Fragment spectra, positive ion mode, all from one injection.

{"spectrumId": "F1", "precMz": 430.3160, "z": "1+", "moz": [57.070, 60.081, 83.085, 85.029, 95.086, 144.102, 205.194, 223.203, 251.198, 269.209, 270.213, 325.238, 353.233, 430.315], "ab": [2, 7, 2, 19, 2, 2, 4, 3, 3, 27, 3, 2, 5, 100], "ann": ["C4H9+", "C3H10N+", "C6H11+", "C4H5O2+", "C7H11+", "C7H14NO2+", "C15H25+", "", "", "", "", "", "C20H33O5+", "C23H44NO6+ (precursor)"]}
-> Fragments are those of a acylcarnitine. Mass fits CAR 16:1;O2, C23H43NO6, as [M+H]+.

{"spectrumId": "F2", "precMz": 223.1328, "z": "1+", "moz": [41.039, 55.018, 57.070, 71.086, 85.063, 107.087, 121.028, 123.044, 135.044, 153.053, 167.070, 193.119, 205.120, 223.131], "ab": [15, 25, 34, 24, 12, 13, 29, 21, 100, 39, 49, 13, 73, 77], "ann": ["C3H5+", "C3H3O+", "C4H9+", "C5H11+", "", "", "C7H5O2+", "C7H7O2+", "C8H7O2+", "C8H9O3+", "C9H11O3+", "", "", "C13H19O3+ (precursor)"]}
-> Composition C13H19O3+; not identified further.

{"spectrumId": "F3", "precMz": 249.1843, "z": "1+", "moz": [55.054, 71.049, 81.070, 93.070, 95.086, 105.068, 107.086, 119.085, 121.101, 133.100, 147.116, 189.163, 231.175, 249.184], "ab": [16, 18, 45, 33, 14, 19, 32, 34, 15, 18, 17, 100, 15, 15], "ann": ["C4H7+", "C4H7O+", "C6H9+", "C7H9+", "C7H11+", "", "C8H11+", "C9H11+", "C9H13+", "", "C11H15+", "C14H21+", "", "C16H25O2+ (precursor)"]}
-> Composition C16H25O2+; not identified further.

{"spectrumId": "F4", "precMz": 563.2467, "z": "1+", "moz": [369.203, 387.213, 388.216, 563.244], "ab": [6, 100, 13, 17], "ann": ["C21H30NaO4+", "C21H32NaO5+", "", "C27H40NaO11+ (precursor)"]}
-> Ion C27H40NaO11+, likely [M+Na]+ of C27H40O11; structure open.
Ranked candidates for C27H40O11 [M+Na]+: CC12CCC(OC3OC(C(=O)O)C(O)C(O)C3O)CC1CCC1C2C(=O)CC2(C)C1CCC2(O)C(=O)CO (0.14); none of these (0.86)

{"spectrumId": "F5", "precMz": 558.2912, "z": "1+", "moz": [165.091, 177.127, 203.105, 205.122, 311.199, 319.191, 329.209, 330.212, 347.220, 348.224], "ab": [14, 2, 4, 2, 5, 3, 21, 2, 100, 10], "ann": ["C10H13O2+", "", "C13H15O2+", "", "", "", "C21H29O3+", "", "C21H31O4+", ""]}
-> Ion C27H44NO11+, likely [M+NH4]+ of C27H40O11; structure open.

{"spectrumId": "F6", "precMz": 480.2128, "z": "1+", "moz": [152.070, 194.080, 195.082, 270.111, 287.138, 288.143, 299.138, 300.140, 462.196, 480.211], "ab": [6, 35, 2, 2, 89, 8, 100, 7, 4, 8], "ann": ["C8H10NO2+", "C10H12NO3+", "", "", "C16H19N2O3+", "", "C17H19N2O3+", "", "", "C26H30N3O6+ (precursor)"]}
-> Ion C26H30N3O6+, likely [M+H]+ of C26H29N3O6; structure open. Likely class: Tetrapyrroles and derivatives.
Ranked candidates for C26H29N3O6 [M+H]+: C=CC1=C(C)C(=Cc2[nH]c(Cc3[nH]c(C=O)c(C)c3CCC(=O)O)c(CCC(=O)O)c2C)NC1=O (0.22); C=CC1=C(C)C(=O)NC1=Cc1[nH]c(Cc2[nH]c(C=O)c(C)c2CCC(=O)O)c(CCC(=O)O)c1C (0.18); none of these (0.60)

{"spectrumId": "F7", "precMz": 478.1975, "z": "1+", "moz": [120.083, 192.063, 194.080, 243.112, 269.127, 285.122, 297.120, 299.140, 387.157, 450.200, 451.205, 460.185, 461.186, 478.196], "ab": [2, 2, 4, 4, 6, 15, 17, 3, 2, 44, 6, 47, 9, 100], "ann": ["", "", "C10H12NO3+", "C14H15N2O2+", "C16H17N2O2+", "C16H17N2O3+", "C14H19NO6+•", "", "C25H23O4+", "C25H28N3O5+", "", "C26H26N3O5+", "", "C26H28N3O6+ (precursor)"]}
-> Composition C26H28N3O6+; not identified further. Likely class: Tetrapyrroles and derivatives.
Ranked candidates for C26H27N3O6 [M+H]+: C=CC1=C(C)C(=O)N=C1C=c1[nH]c(=Cc2[nH]c(C=O)c(C)c2CCC(=O)O)c(CCC(=O)O)c1C (in silico) (0.06); C=CC1=C(C)C(C=c2[nH]c(=Cc3[nH]c(C=O)c(C)c3CCC(=O)O)c(CCC(=O)O)c2C)=NC1=O (in silico) (0.06); none of these (0.88)

{"spectrumId": "F8", "precMz": 412.3055, "z": "1+", "moz": [60.081, 67.054, 79.053, 81.069, 85.028, 95.086, 111.043, 111.119, 123.116, 144.100, 145.051, 191.180, 339.107, 412.305], "ab": [23, 4, 4, 3, 30, 9, 3, 4, 3, 4, 8, 6, 3, 100], "ann": ["C3H10N+", "C5H7+", "", "C6H9+", "C4H5O2+", "C7H11+", "", "", "C9H15+", "", "", "C14H23+", "", "C23H42NO5+ (precursor)"]}
-> CAR 16:2;O, C23H41NO5, [M+H]+; acylcarnitine by its class-specific fragments.

{"spectrumId": "F9", "precMz": 209.1896, "z": "1+", "moz": [43.018, 43.055, 55.055, 57.070, 59.049, 67.055, 69.070, 83.086, 93.069, 95.086, 109.101, 125.096, 135.116, 209.188], "ab": [60, 41, 40, 100, 62, 50, 83, 80, 51, 77, 68, 45, 47, 61], "ann": ["C2H3O+", "C3H7+", "C4H7+", "C4H9+", "C3H7O+", "C5H7+", "C5H9+", "C6H11+", "C7H9+", "C7H11+", "C8H13+", "C8H13O+", "C10H15+", "C14H25O+ (precursor)"]}
-> Composition C14H25O+; not identified further.

{"spectrumId": "F10", "precMz": 388.3055, "z": "1+", "moz": [60.081, 85.028, 95.085, 103.040, 135.112, 140.115, 144.100, 145.049, 191.178, 209.189, 311.220, 329.228, 371.256, 388.305], "ab": [21, 84, 2, 4, 3, 2, 3, 18, 3, 4, 12, 5, 2, 100], "ann": ["C3H10N+", "C4H5O2+", "", "", "", "", "", "C6H9O4+", "C14H23+", "C14H25O+", "C18H31O4+", "", "", "C21H42NO5+ (precursor)"]}
-> [M+H]+ of CAR 14:0;O, C21H41NO5 (rule-based lipid annotation).

{"spectrumId": "F11", "precMz": 412.3055, "z": "1+", "moz": [60.081, 67.055, 81.070, 85.028, 95.085, 103.039, 109.101, 121.101, 123.117, 135.115, 145.049, 189.162, 191.178, 412.305], "ab": [12, 3, 2, 60, 4, 2, 3, 3, 2, 2, 8, 2, 4, 100], "ann": ["C3H10N+", "C5H7+", "", "C4H5O2+", "C7H11+", "C4H7O3+", "C8H13+", "C9H13+", "", "", "C6H9O4+", "", "", "C23H42NO5+ (precursor)"]}
-> Lipid: CAR 16:2;O (C23H41NO5, [M+H]+).

{"spectrumId": "F12", "precMz": 448.3056, "z": "1+", "moz": [145.102, 149.131, 245.152, 309.257, 310.260, 319.242, 327.268, 337.251, 355.262, 356.266, 373.271, 412.281, 430.294, 448.305], "ab": [17, 8, 8, 100, 8, 13, 7, 36, 84, 13, 25, 17, 26, 41], "ann": ["", "", "C16H21O2+", "C23H33+", "", "C24H31+", "C23H35O+", "C24H33O+", "C24H35O2+", "", "", "", "C26H40NO4+", "C26H42NO5+ (precursor)"]}
-> Ion C26H42NO5+, likely [M+H]+ of C26H41NO5; structure open. Likely class: Steroids and steroid derivatives.
Ranked candidates for C26H41NO5 [M+H]+: CC(CCC(=O)NCC(=O)O)C1CCC2C3CCC4CC(O)CCC4(C)C3CC(=O)C12C (in silico) (0.16); none of these (0.84)

{"spectrumId": "F13", "precMz": 478.1975, "z": "1+", "moz": [166.086, 194.077, 243.110, 281.128, 283.102, 285.124, 286.124, 297.122, 387.152, 450.201, 451.208, 460.186, 461.189, 478.196], "ab": [3, 3, 4, 3, 4, 19, 3, 21, 3, 59, 13, 73, 7, 100], "ann": ["", "", "", "", "", "", "", "C17H17N2O3+", "", "C25H28N3O5+", "", "C26H26N3O5+", "", "C26H28N3O6+ (precursor)"]}
-> Composition C26H28N3O6+; not identified further. Likely class: Tetrapyrroles and derivatives.
Ranked candidates for C26H27N3O6 [M+H]+: C=CC1=C(C)C(=O)N=C1C=c1[nH]c(=Cc2[nH]c(C=O)c(C)c2CCC(=O)O)c(CCC(=O)O)c1C (in silico) (0.06); C=CC1=C(C)C(C=c2[nH]c(=Cc3[nH]c(C=O)c(C)c3CCC(=O)O)c(CCC(=O)O)c2C)=NC1=O (in silico) (0.06); none of these (0.88)

{"spectrumId": "F14", "precMz": 295.2261, "z": "1+", "moz": [43.054, 67.054, 69.070, 71.086, 81.070, 93.069, 95.084, 97.102, 99.080, 107.083, 109.101, 151.111, 277.214, 295.224], "ab": [82, 70, 64, 62, 48, 66, 53, 76, 100, 52, 71, 67, 98, 70], "ann": ["", "C5H7+", "C5H9+", "C5H11+", "C6H9+", "C7H9+", "C7H11+", "C7H13+", "C6H11O+", "", "C8H13+", "C10H15O+", "C18H29O2+", "C18H31O3+ (precursor)"]}
-> Level 3: C18H30O3 | [M+H]+ | FA 18:3;O or isomer. Class: fatty acid.

{"spectrumId": "F15", "precMz": 466.3165, "z": "1+", "moz": [76.039, 158.081, 159.116, 209.132, 213.163, 227.142, 227.177, 319.241, 320.242, 337.252, 338.256, 412.283, 413.286, 430.294], "ab": [11, 7, 4, 7, 4, 9, 3, 17, 3, 46, 5, 100, 13, 13], "ann": ["C2H6NO2+", "C7H12NO3+ (piece *C(C)CCC(=O)NCC(=O)O)", "C12H15+", "C16H17+", "C16H21+", "C16H19O+", "", "C24H31+", "", "C24H33O+", "", "C26H38NO3+", "", "C26H40NO4+"]}
-> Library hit: glycocholic acid; C26H43NO6; [M+H]+; CC(CCC(=O)NCC(=O)O)C1CCC2C3C(O)CC4CC(O)CCC4(C)C3CC(O)C12C. Belongs to Steroids and steroid derivatives.

{"spectrumId": "F16", "precMz": 388.3055, "z": "1+", "moz": [60.081, 85.028, 103.037, 145.049, 191.178, 209.187, 311.220, 329.229, 388.304], "ab": [14, 96, 3, 13, 4, 3, 6, 3, 100], "ann": ["C3H10N+", "C4H5O2+", "", "C6H9O4+", "C14H23+", "", "C18H31O4+", "", "C21H42NO5+ (precursor)"]}
-> acylcarnitine; CAR 14:0;O; C21H41NO5; [M+H]+.

{"spectrumId": "F17", "precMz": 209.1896, "z": "1+", "moz": [43.019, 43.055, 55.055, 57.071, 59.049, 83.086, 93.070, 95.085, 107.086, 109.101, 125.097, 135.116, 153.127, 209.189], "ab": [100, 31, 27, 79, 59, 37, 35, 69, 31, 40, 51, 48, 45, 44], "ann": ["C2H3O+", "C3H7+", "C4H7+", "C4H9+", "C3H7O+", "C6H11+", "C7H9+", "C7H11+", "C8H11+", "C8H13+", "C8H13O+", "C10H15+", "C10H17O+", "C14H25O+ (precursor)"]}
-> Composition C14H25O+; not identified further.
Ranked candidates for C14H26O2 [M+H-H2O]+: 2,4,7,9-Tetramethyl-5-decyne-4,7-diol, CC(C)CC(C)(O)C#CC(C)(O)CC(C)C (0.22); none of these (0.78)

{"spectrumId": "F18", "precMz": 191.1791, "z": "1+", "moz": [41.039, 43.055, 55.054, 69.070, 77.039, 83.086, 91.053, 93.069, 95.086, 105.070, 107.085, 119.085, 121.100, 135.116], "ab": [18, 29, 25, 16, 18, 23, 36, 41, 17, 24, 58, 26, 34, 100], "ann": ["C3H5+", "C3H7+", "C4H7+", "C5H9+", "C6H5+", "C6H11+", "C7H7+", "C7H9+", "C7H11+", "C8H9+", "C8H11+", "C9H11+", "C9H13+", "C10H15+"]}
-> Composition C14H23+; not identified further.

{"spectrumId": "F19", "precMz": 253.2159, "z": "1+", "moz": [57.070, 69.070, 83.086, 95.085, 107.086, 109.101, 111.079, 121.101, 125.096, 127.075, 135.117, 141.090, 153.127, 209.190], "ab": [22, 25, 22, 29, 25, 21, 23, 27, 38, 37, 38, 100, 24, 24], "ann": ["C4H9+", "C5H9+", "C6H11+", "C7H11+", "", "C8H13+", "C7H11O+", "C9H13+", "C8H13O+", "C7H11O2+", "C10H15+", "C8H13O2+", "C10H17O+", "C14H25O+"]}
-> Ion C16H29O2+, likely [M+H]+ of C16H28O2; structure open.

{"spectrumId": "F20", "precMz": 257.2262, "z": "1+", "moz": [67.054, 81.070, 83.085, 93.070, 95.086, 109.101, 121.100, 135.117, 147.117, 149.132, 161.132, 175.147, 201.162, 257.225], "ab": [21, 37, 36, 14, 42, 43, 20, 36, 70, 24, 51, 45, 17, 100], "ann": ["C5H7+", "C6H9+", "C6H11+", "C7H9+", "C7H11+", "C8H13+", "C9H13+", "C10H15+", "C11H15+", "C11H17+", "C12H17+", "C13H19+", "", "C19H29+ (precursor)"]}
-> Composition C19H29+; not identified further. Likely class: Steroids and steroid derivatives.
Ranked candidates: Androstane-3,17-diol, CC12CCC3C(CCC4CC(O)CCC43C)C1CCC2O as [M+H-2H2O]+ (0.17); CC12CCCC1C1CC=C3CC(O)CCC3(C)C1CC2 as [M+H-H2O]+ (0.09); CC12CCCC=C1CCC1C2CCC2(C)C(O)CCC12 as [M+H-H2O]+ (0.09); none of these (0.65)

{"spectrumId": "F21", "precMz": 109.1013, "z": "1+", "moz": [41.039, 43.054, 53.040, 55.054, 65.039, 66.046, 67.055, 69.070, 77.038, 79.055, 80.061, 81.070, 91.054, 109.102], "ab": [39, 21, 12, 24, 6, 6, 100, 9, 5, 18, 6, 30, 7, 12], "ann": ["C3H5+", "C3H7+", "", "C4H7+", "C5H5+", "", "C5H7+", "C5H9+", "", "C6H7+", "", "C6H9+", "", ""]}
-> Composition C8H13+; not identified further. Possibly an in-source product of F20.

{"spectrumId": "F22", "precMz": 95.0858, "z": "1+", "moz": [41.039, 43.019, 44.992, 46.988, 55.055, 62.983, 64.998, 65.038, 67.055, 77.040, 79.054, 91.053, 93.069, 95.086], "ab": [19, 6, 9, 11, 100, 8, 2, 10, 42, 8, 7, 4, 5, 20], "ann": ["C3H5+", "", "", "", "C4H7+", "", "", "C5H5+", "C5H7+", "", "C6H7+", "", "", "C7H11+ (precursor)"]}
-> Composition C7H11+; not identified further.

{"spectrumId": "F23", "precMz": 450.3217, "z": "1+", "moz": [76.040, 85.064, 175.147, 201.163, 229.157, 252.156, 321.256, 339.269, 340.269, 357.274, 402.299, 414.300, 432.308, 433.311], "ab": [100, 6, 7, 7, 6, 5, 16, 42, 9, 6, 7, 46, 41, 7], "ann": ["C2H6NO2+", "C5H9O+", "", "C15H21+", "C16H21O+", "", "C24H33+", "C24H35O+", "", "", "", "C26H40NO3+", "C26H42NO4+", ""]}
-> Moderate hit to Glycoursodeoxycholic acid, CC(CCC(=O)NCC(=O)O)C1CCC2C3C(O)CC4CC(O)CCC4(C)C3CCC12C; C26H43NO5 as [M+H]+. The formula is firmer than the structure. The isomer glycodeoxycholic acid (CC(CCC(=O)NCC(=O)O)C1CCC2C3CCC4CC(O)CCC4(C)C3CC(O)C12C) fits about as well. (Steroids and steroid derivatives).

{"spectrumId": "F24", "precMz": 626.3542, "z": "1+", "moz": [76.040, 280.186, 339.268, 402.304, 414.299, 432.309, 433.310, 450.318], "ab": [10, 3, 5, 2, 17, 100, 15, 12], "ann": ["C2H6NO2+", "", "C24H35O+", "", "C26H40NO3+", "C26H42NO4+", "", ""]}
-> Ion C32H52NO11+, likely [M+H]+ of C32H51NO11; structure open. Likely class: Steroids and steroid derivatives.
Ranked candidates for C32H51NO11 [M+H]+: Glycochenodeoxycholic acid 3-glucuronide, CC(CCC(=O)NCC(=O)O)C1CCC2C3C(O)CC4CC(OC5OC(C(=O)O)C(O)C(O)C5O)CCC4(C)C3CCC12C (0.24); CC(CCC(=O)NCC(=O)O)C1CCC2C3CCC4CC(OC5OC(C(=O)O)C(O)C(O)C5O)CCC4(C)C3CC(O)C12C (in silico) (0.04); none of these (0.72)

{"spectrumId": "F25", "precMz": 358.2951, "z": "1+", "moz": [57.070, 60.081, 71.086, 85.028, 85.101, 99.118, 123.116, 197.188, 299.220, 358.294], "ab": [3, 14, 7, 100, 3, 2, 3, 4, 14, 36], "ann": ["", "C3H10N+", "C5H11+", "C4H5O2+", "", "", "", "", "C17H31O4+", "C20H40NO4+ (precursor)"]}
-> Level 3: CAR 13:0 | C20H39NO4 | [M+H]+.

{"spectrumId": "F26", "precMz": 191.1791, "z": "1+", "moz": [43.055, 55.054, 57.070, 69.070, 77.038, 83.086, 91.054, 93.071, 105.070, 107.085, 119.084, 120.094, 121.100, 135.116], "ab": [33, 43, 32, 32, 21, 21, 39, 22, 32, 31, 43, 21, 56, 100], "ann": ["C3H7+", "C4H7+", "C4H9+", "C5H9+", "C6H5+", "C6H11+", "C7H7+", "", "C8H9+", "C8H11+", "C9H11+", "C9H12+•", "C9H13+", "C10H15+"]}
-> Composition C14H23+; not identified further.

{"spectrumId": "F27", "precMz": 370.2951, "z": "1+", "moz": [41.040, 60.081, 69.070, 81.069, 85.029, 119.085, 120.966, 135.117, 144.100, 191.179, 209.190, 311.221, 370.293], "ab": [2, 12, 8, 4, 100, 2, 8, 2, 3, 3, 5, 5, 52], "ann": ["", "C3H10N+", "C5H9+", "C6H9+", "C4H5O2+", "", "", "", "", "", "C14H25O+", "C18H31O4+", "C21H40NO4+ (precursor)"]}
-> Fragments are those of a acylcarnitine. Mass fits CAR 14:1, C21H39NO4, as [M+H]+.

{"spectrumId": "F28", "precMz": 358.2951, "z": "1+", "moz": [60.081, 71.084, 85.028, 85.101, 144.101, 197.189, 215.200, 299.220, 358.294], "ab": [8, 3, 100, 2, 4, 8, 2, 10, 44], "ann": ["C3H10N+", "", "C4H5O2+", "", "", "C13H25O+", "", "C17H31O4+", "C20H40NO4+ (precursor)"]}
-> Fragments are those of a acylcarnitine. Mass fits CAR 13:0, C20H39NO4, as [M+H]+.

{"spectrumId": "F29", "precMz": 456.3319, "z": "1+", "moz": [60.081, 83.087, 85.028, 93.069, 109.101, 121.101, 135.116, 149.131, 151.111, 277.215, 278.218, 361.234, 379.247, 456.330], "ab": [7, 1, 13, 2, 3, 5, 3, 1, 1, 11, 1, 3, 8, 100], "ann": ["C3H10N+", "", "C4H5O2+", "C7H9+", "C8H13+", "C9H13+", "C10H15+", "C11H17+", "C10H15O+", "C18H29O2+", "", "", "C22H35O5+", "C25H46NO6+ (precursor)"]}
-> Level 3: CAR 18:2;O2 | C25H45NO6 | [M+H]+.

{"spectrumId": "F30", "precMz": 370.2951, "z": "1+", "moz": [60.081, 69.070, 71.085, 79.054, 83.086, 85.028, 86.031, 95.086, 109.064, 111.116, 144.100, 209.190, 311.221, 370.294], "ab": [8, 4, 3, 3, 3, 100, 2, 3, 3, 5, 6, 3, 11, 47], "ann": ["C3H10N+", "", "", "", "", "C4H5O2+", "", "", "", "C8H15+", "", "", "C18H31O4+", "C21H40NO4+ (precursor)"]}
-> [M+H]+ of CAR 14:1, C21H39NO4 (rule-based lipid annotation).

{"spectrumId": "F31", "precMz": 263.1269, "z": "1+", "moz": [55.054, 57.070, 71.049, 77.039, 79.054, 81.070, 83.086, 107.048, 121.064, 129.091, 135.044, 157.874, 172.861, 201.865], "ab": [76, 6, 6, 10, 5, 4, 42, 19, 4, 12, 100, 5, 4, 10], "ann": ["C4H7+", "C4H9+", "C4H7O+", "C6H5+", "C6H7+", "C6H9+", "C6H11+", "C7H7O+", "C8H9O+", "C7H13O2+", "C8H7O2+", "", "", ""]}
-> Composition C15H19O4+; not identified further.
Ranked candidates for C15H20O5 [M+H-H2O]+: 3-(4-carboxy-4-methylpentoxy)-4-methylbenzoic acid, Cc1ccc(C(=O)O)cc1OCCCC(C)(C)C(=O)O (0.30); none of these (0.70)

{"spectrumId": "F32", "precMz": 456.3319, "z": "1+", "moz": [60.081, 67.054, 85.028, 95.088, 111.080, 125.096, 135.119, 144.101, 201.157, 243.143, 259.206, 277.213, 379.248, 456.331], "ab": [9, 3, 14, 3, 2, 2, 3, 3, 2, 2, 3, 10, 7, 100], "ann": ["C3H10N+", "C5H7+", "C4H5O2+", "", "C7H11O+", "C8H13O+", "", "C7H14NO2+", "", "", "", "", "C22H35O5+", "C25H46NO6+ (precursor)"]}
-> CAR 18:2;O2, C25H45NO6, [M+H]+; acylcarnitine by its class-specific fragments.

{"spectrumId": "F33", "precMz": 297.2422, "z": "1+", "moz": [43.055, 45.034, 69.070, 81.070, 83.086, 93.071, 95.085, 107.085, 109.101, 121.101, 135.116, 141.090, 153.127, 209.187], "ab": [25, 73, 19, 16, 20, 19, 15, 30, 15, 28, 100, 19, 13, 14], "ann": ["", "C2H5O+", "C5H9+", "C6H9+", "C6H11+", "C7H9+", "C7H11+", "C8H11+", "C8H13+", "C9H13+", "C10H15+", "C8H13O2+", "C10H17O+", ""]}
-> Composition C18H33O3+; not identified further.

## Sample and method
Organism or sample type: Homo sapiens
MS platform: 6545 Q-TOF LC/MS
Study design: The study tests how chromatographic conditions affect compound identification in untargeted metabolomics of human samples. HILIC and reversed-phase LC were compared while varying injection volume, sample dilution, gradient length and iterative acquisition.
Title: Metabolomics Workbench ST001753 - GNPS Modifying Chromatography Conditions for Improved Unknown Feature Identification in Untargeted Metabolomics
